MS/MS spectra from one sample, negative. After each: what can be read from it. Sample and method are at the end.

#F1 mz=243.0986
strong (>30%): 114.0559 [C5H8NO2-]
medium (5-30%): 128.0352 [C5H6NO3-] 110.0245 [C5H4NO2-] 243.0980 [C10H15N2O5- (precursor)] 200.0563 [C8H10NO5- (loss of C2H5N)] 199.1089 [C9H15N2O3- (loss of CO2)] 225.0884 [C10H13N2O4- (loss of H2O)]
weak (<5%): 153.0305 [C6H5N2O3- (loss of C4H10O2)] 100.0403 [C4H6NO2-] 152.0357 [C7H6NO3- (loss of C3H9NO2)] 181.0978 127.0514 82.0297 71.0138 155.0825 140.0358 88.0403 115.0595 96.0454 80.9104
Annotation: The ion is C10H15N2O5-. Likely class: Carboxylic acids and derivatives. Retention time: 1.3 min. Energy setting: 30.

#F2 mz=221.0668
strong (>30%): 221.0667 [C8H13O7- (precursor)] 75.0088 [C2H3O3-]
medium (5-30%): 85.0294 [C4H5O2-] 87.0086 [C3H3O3-] 64.9525 129.0195 [C5H5O4- (loss of C3H8O3)] 78.9860 89.0243 [C3H5O3-] 160.0409 162.0206 209.8260 207.7960 59.0139 [C2H3O2-]
Annotation: The ion is C8H13O7-. Retention time: 1.4 min. Energy setting: 30.

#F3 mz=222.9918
strong (>30%): 222.9918 [C6H7O7S- (precursor)] 80.9651 [HO3S-]
medium (5-30%): 79.9573 143.0351 [C6H7O4- (loss of SO3)] 115.0398 [C5H7O3-] 113.0242 [C5H5O3-] 85.0292 [C4H5O2-] 96.9597 [HO4S-]
weak (<5%): 141.0190 [C6H5O4- (loss of H2O3S)] 125.0241 [C6H5O3- (loss of H2O4S)] 71.0137 [C3H3O2-] 97.0292 [C5H5O2-] 87.0446 [C4H7O2-] 129.0194 [C5H5O4- (loss of CH2O3S)] 78.9858 [CH3O2S-] 73.0294 [C3H5O2-] 94.0297 178.9652 [C4H3O6S- (loss of C2H4O)] 115.0033 [C4H3O4-] 135.0117 [C4H7O3S- (loss of C2O4)] 192.9805 [C5H5O6S- (loss of CH2O)] 87.0088 [C3H3O3-] 69.0344 [C4H5O-] 135.0480 72.9933 [C2HO3-] 61.0834 110.8433 54.9359
Annotation: Likely formula C6H8O7S ([M-H]-, ion C6H7O7S-). Retention time: 1.3 min. Energy setting: 30.

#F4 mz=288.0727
strong (>30%): 111.0086 [C5H3O3-] 87.0087 [C3H3O3-]
medium (5-30%): 288.0726 [C11H14NO8- (precursor)] 173.0092 [C6H5O6-] 114.0558 [C5H8NO2-]
weak (<5%): 88.0404 130.9986 202.0729 270.1102 226.0724 156.0660 117.0190 253.0826 242.0870 59.0139 88.0119 146.0463 112.0122 110.0249 244.1292
Annotation: The ion is C11H14NO8-. Retention time: 1.0 min. Energy setting: 30.

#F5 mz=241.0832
strong (>30%): 241.0832 [C10H13N2O5- (precursor)] 197.0937 [C9H13N2O3- (loss of CO2)]
medium (5-30%): 181.0623 [C8H9N2O3- (loss of C2H4O2)] 169.0621 [C7H9N2O3- (loss of C3H4O2)] 223.0730 [C10H11N2O4- (loss of H2O)] 71.0138 [C3H3O2-] 112.0403 [C5H6NO2-] 129.0673 [C5H9N2O2-]
weak (<5%): 173.0938 59.0140 [C2H3O2-] 115.0596 151.0517 [C7H7N2O2- (loss of C3H6O3)] 217.1707 95.0239
Annotation: The ion is C10H13N2O5-. Likely class: Carboxylic acids and derivatives. Retention time: 1.4 min. Energy setting: 30.

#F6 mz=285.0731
strong (>30%): 128.0352 [C5H6NO3-] 96.0091 [C4H2NO2-] 155.0463 [C6H7N2O3-] 285.0732 [C11H13N2O7- (precursor)]
medium (5-30%): 182.0458 [C8H8NO4-] 58.0299 [C2H4NO-] 226.0357 [C9H8NO6- (loss of C2H5NO)] 96.9930 [C4HO3-] 171.0776 [C7H11N2O3-]
weak (<5%): 114.0557 129.0390 113.0363 241.0837 129.0190 84.0455 110.0249 202.0737 169.0627 187.8097 99.8689 198.1179
Annotation: The ion is C11H13N2O7-. Likely class: Carboxylic acids and derivatives. Retention time: 1.3 min. Energy setting: 30.

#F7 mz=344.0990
strong (>30%): 192.0664 [C10H10NO3-] 344.1003 [C14H18NO9- (precursor)] 108.0454 [C6H6NO-] 134.0607 [C8H8NO-] 174.0559 [C10H8NO2-] 162.0557 [C9H8NO2-] 254.0668 [C11H12NO6- (loss of C3H6O3)] 326.0889 [C14H16NO8- (loss of H2O)] 134.0475 152.0716 [C8H10NO2-]
medium (5-30%): 136.0402 [C7H6NO2-] 122.0612 [C7H8NO-] 180.0663 [C9H10NO3-] 236.0567 [C11H10NO5-] 178.0513 [C9H8NO3-] 124.0771 [C7H10NO-] 146.0612 [C9H8NO-] 204.0667 [C11H10NO3-] 75.0084 [C2H3O3-] 61.9883 94.0299 [C5H4NO-] 129.0193 [C5H5O4-] 315.2658 116.0710 [C5H10NO2-] 110.9850 98.0244 [C4H4NO2-] 307.9661 85.1143
Annotation: Best ion formula, uncertain: C14H18NO9-. Retention time: 1.4 min. Energy setting: 30.

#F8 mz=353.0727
strong (>30%): 111.0087 [C5H3O3-]
medium (5-30%): 173.0091 [C6H5O6-] 353.0725 [C12H17O12- (precursor)] 87.0088 [C3H3O3-]
weak (<5%): 202.0721 112.0120 85.0294 89.0245 59.0138
Annotation: Likely formula C12H18O12 ([M-H]-, ion C12H17O12-). Retention time: 1.3 min. Energy setting: 30.

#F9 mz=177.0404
strong (>30%): 177.0402 [C6H9O6- (precursor)] 87.0086 [C3H3O3- (loss of C3H6O3)] 115.0399 [C5H7O3- (loss of CH2O3)]
medium (5-30%): 159.0298 [C6H7O5- (loss of H2O)] 85.0294 [C4H5O2- (loss of C2H4O4)] 71.0502 [C4H7O-] 131.0348 97.0290
weak (<5%): 141.0192 71.0136 [C3H3O2-] 87.0449 [C4H7O2- (loss of C2H2O4)] 59.0137 [C2H3O2-] 72.9931 89.0242 [C3H5O3- (loss of C3H4O3)] 133.0508 [C5H9O4- (loss of CO2)] 117.0190 [C4H5O4- (loss of C2H4O2)] 57.0345 [C3H5O-]
Annotation: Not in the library, but it fragments like Citramalic acid (CC(O)(CC(=O)O)C(=O)O) offset by +30.0106 = +CH2O. Likely C6H10O6, observed as [M-H]-. The scaffold is a hypothesis. Retention time: 1.3 min. Energy setting: 30.

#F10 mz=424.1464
strong (>30%): 424.1461 [C16H26NO12- (precursor)] 128.0717 [C6H10NO2-] 334.1151 [C13H20NO9- (loss of C3H6O3)] 71.0138 [C3H3O2-]
medium (5-30%): 110.0611 [C6H8NO-] 59.0138 [C2H3O2-] 161.0455 [C6H9O5-] 200.0932 [C9H14NO4-] 218.1034 [C9H16NO5-] 182.0825 [C9H12NO3-] 113.0244 [C5H5O3-] 89.0244 [C3H5O3-] 101.0243 [C4H5O3-] 98.0247 [C4H4NO2-] 272.1145 [C12H18NO6-] 290.1262 164.0717 [C9H10NO2-] 124.0404 [C6H6NO2-] 180.0666 [C9H10NO3-] 168.0669 [C8H10NO3-] 218.0672 [C8H12NO6-] 198.0776 [C9H12NO4-] 84.0455 [C4H6NO-] 128.0349 [C5H6NO3-] 262.0937 [C10H16NO7-] 85.0294 [C4H5O2-] 138.0559 [C7H8NO2-] 202.0732 73.0292 [C3H5O2-] 108.0457 [C6H6NO-] 143.9676 96.0453 [C5H6NO-] 61.9235
Annotation: Best ion formula, uncertain: C16H26NO12-. Retention time: 1.4 min. Energy setting: 30.

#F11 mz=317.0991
strong (>30%): 128.0352 [C5H6NO3-] 317.0992 [C12H17N2O8- (precursor)] 146.0458 [C5H8NO4-]
medium (5-30%): 102.0559 [C4H8NO2-] 299.0885 [C12H15N2O7- (loss of H2O)] 188.0563 [C7H10NO5-] 213.0888 [C9H13N2O4-] 170.0459 [C7H8NO4-]
weak (<5%): 289.0252 127.0512 [C5H7N2O2-] 89.0241 50.9453 88.9881 244.9983 74.0784 185.1315 54.9459 76.0889
Annotation: Likely formula C12H18N2O8 ([M-H]-, ion C12H17N2O8-). Likely class: Carboxylic acids and derivatives. Retention time: 1.4 min. Energy setting: 30.
Candidates for C12H18N2O8 [M-H]-, with the chance of each: CC(=O)NC(CCC(=O)NC(CCC(=O)O)C(=O)O)C(=O)O (in silico): 0.14; CC(=O)NC(CCC(=O)O)C(=O)NC(CCC(=O)O)C(=O)O: 0.09; something else: 0.77

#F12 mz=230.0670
strong (>30%): 128.0352 [C5H6NO3-] 230.0664 [C9H12NO6- (precursor)]
medium (5-30%): 168.0668 [C8H10NO3- (loss of CH2O3)] 186.0771 [C8H12NO4- (loss of CO2)] 152.0352 [C7H6NO3- (loss of C2H6O3)] 212.0576 114.0559 [C5H8NO2-] 151.0400 [C8H7O3- (loss of CH5NO3)] 70.0933 115.0594 102.0561 [C4H8NO2-] 168.0310 [C7H6NO4- (loss of C2H6O2)] 156.0659 [C7H10NO3- (loss of C2H2O3)] 186.0229 200.0567 [C8H10NO5- (loss of CH2O)] 142.0333 85.0296 [C4H5O2-] 126.0556 [C6H8NO2-]
weak (<5%): 124.0768 [C7H10NO-] 124.0401 [C6H6NO2-] 53.0457 96.0451 [C5H6NO-]
Annotation: The ion is C9H12NO6-. Likely class: Carboxylic acids and derivatives. Retention time: 1.3 min. Energy setting: 30.

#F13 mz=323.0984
strong (>30%): 101.0243 [C4H5O3-] 323.0980 [C12H19O10- (precursor)] 161.0456 [C6H9O5-] 71.0139 [C3H3O2-]
medium (5-30%): 89.0245 [C3H5O3-] 113.0244 [C5H5O3-] 87.0088 [C3H3O3-] 111.0088 [C5H3O3-] 59.0140 [C2H3O2-] 111.0199 143.0349 [C6H7O4-] 73.0295 [C3H5O2-] 85.0295 [C4H5O2-] 179.0565 [C6H11O6-] 233.0665 [C9H13O7- (loss of C3H6O3)]
weak (<5%): 195.0668 [C10H11O4-] 78.9589 159.0297 173.0089 99.0087 125.0244 97.0294 95.0134 131.0351 129.0189 72.9930 203.0556 75.0087 173.0448 57.0344 99.0452 277.0928 215.0558 83.0137 263.0759 115.0399
Annotation: The ion is C12H19O10-. Retention time: 1.3 min. Energy setting: 30.

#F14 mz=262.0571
strong (>30%): 96.0454 [C5H6NO-] 85.0296 [C4H5O2-]
medium (5-30%): 129.0193 [C5H5O4-] 158.0455 [C6H8NO4-] 97.0293 [C5H5O2-] 128.0353 [C5H6NO3-] 69.0052 140.0355 [C6H6NO3-] 141.0201 [C6H5O4-] 262.0579 [C9H12NO8- (precursor)] 234.0077 172.0255 [C6H6NO5- (loss of C3H6O3)] 87.0453 [C4H7O2-] 172.0071 115.0403 [C5H7O3-]
weak (<5%): 69.0087 112.0401 [C5H6NO2-] 219.0504 142.0144 159.0300 101.0232 118.8333
Annotation: Likely formula C9H13NO8 ([M-H]-, ion C9H12NO8-). Retention time: 1.2 min. Energy setting: 30.
Candidates for C9H13NO8 [M-H]-, with the chance of each: Ascorbalamic acid, O=C(O)C1CC(O)(C2(O)OCC(O)C2O)C(=O)N1: 0.27; O=C1NC(=O)C(C2OC(CO)C(O)C(O)C2O)O1: 0.05; something else: 0.68

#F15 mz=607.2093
strong (>30%): 161.0454 [C6H9O5-] 101.0243 [C4H5O3-] 441.1605 [C17H29O13-]
medium (5-30%): 159.0663 [C7H11O4-] 73.0294 [C3H5O2-] 71.0137 [C3H3O2-] 97.0296 [C5H5O2-] 83.0137 [C4H3O2-] 607.2095 [C22H39O19- (precursor)] 399.1497 [C15H27O12-] 59.0136 [C2H3O2-] 279.1082 [C11H19O8-] 179.0559 [C6H11O6-] 89.0243 [C3H5O3-] 321.1197 [C13H21O9-] 143.0350 [C6H7O4-] 119.0352 [C4H7O4-] 219.0879 [C9H15O6-] 483.1707 [C19H31O14-] 221.0669 [C8H13O7-] 237.0983 [C9H17O7-] 113.0242 [C5H5O3-] 561.2029 [C21H37O17- (loss of CH2O2)] 85.0295 [C4H5O2-] 125.0247 [C6H5O3-] 117.0555 [C5H9O3-]
weak (<5%): 405.3509 585.4006 87.0086 [C3H3O3-] 145.0505 [C6H9O4-] 55.9621 79.0438 472.6819
Annotation: The ion is C22H39O19-. Likely class: Organooxygen compounds. Retention time: 1.3 min. Energy setting: 30.

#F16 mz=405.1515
strong (>30%): 202.0722 [C8H12NO5-]
medium (5-30%): 127.0513 [C5H7N2O2-]
weak (<5%): 84.0455 [C4H6NO-] 59.0138 [C2H3O2-] 140.0722 115.0034 199.0724 156.0667 203.0756 128.0354 315.0830 158.0819 184.0614 132.0300 71.0137
Annotation: The ion is C16H25N2O10-. Retention time: 1.3 min. Energy setting: 30.

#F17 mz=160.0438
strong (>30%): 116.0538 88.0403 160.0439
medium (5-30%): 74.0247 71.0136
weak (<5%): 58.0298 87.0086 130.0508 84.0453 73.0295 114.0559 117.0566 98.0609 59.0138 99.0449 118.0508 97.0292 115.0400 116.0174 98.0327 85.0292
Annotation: No annotation. Retention time: 1.3 min. Energy setting: 30.

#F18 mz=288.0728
strong (>30%): 111.0087 [C5H3O3-] 87.0087 [C3H3O3-]
medium (5-30%): 288.0730 [C11H14NO8- (precursor)] 253.0831 114.0561 [C5H8NO2-] 173.0091 [C6H5O6-] 270.1101
weak (<5%): 130.9985 [C4H3O5-] 244.0776 154.0441 74.0246 108.8421 99.9264 71.8756 263.9450 173.0950
Annotation: The ion is C11H14NO8-. Likely class: Carboxylic acids and derivatives. Retention time: 1.4 min. Energy setting: 30.

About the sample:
Acquired on: Thermo Scientific Q Exactive Plus
Repository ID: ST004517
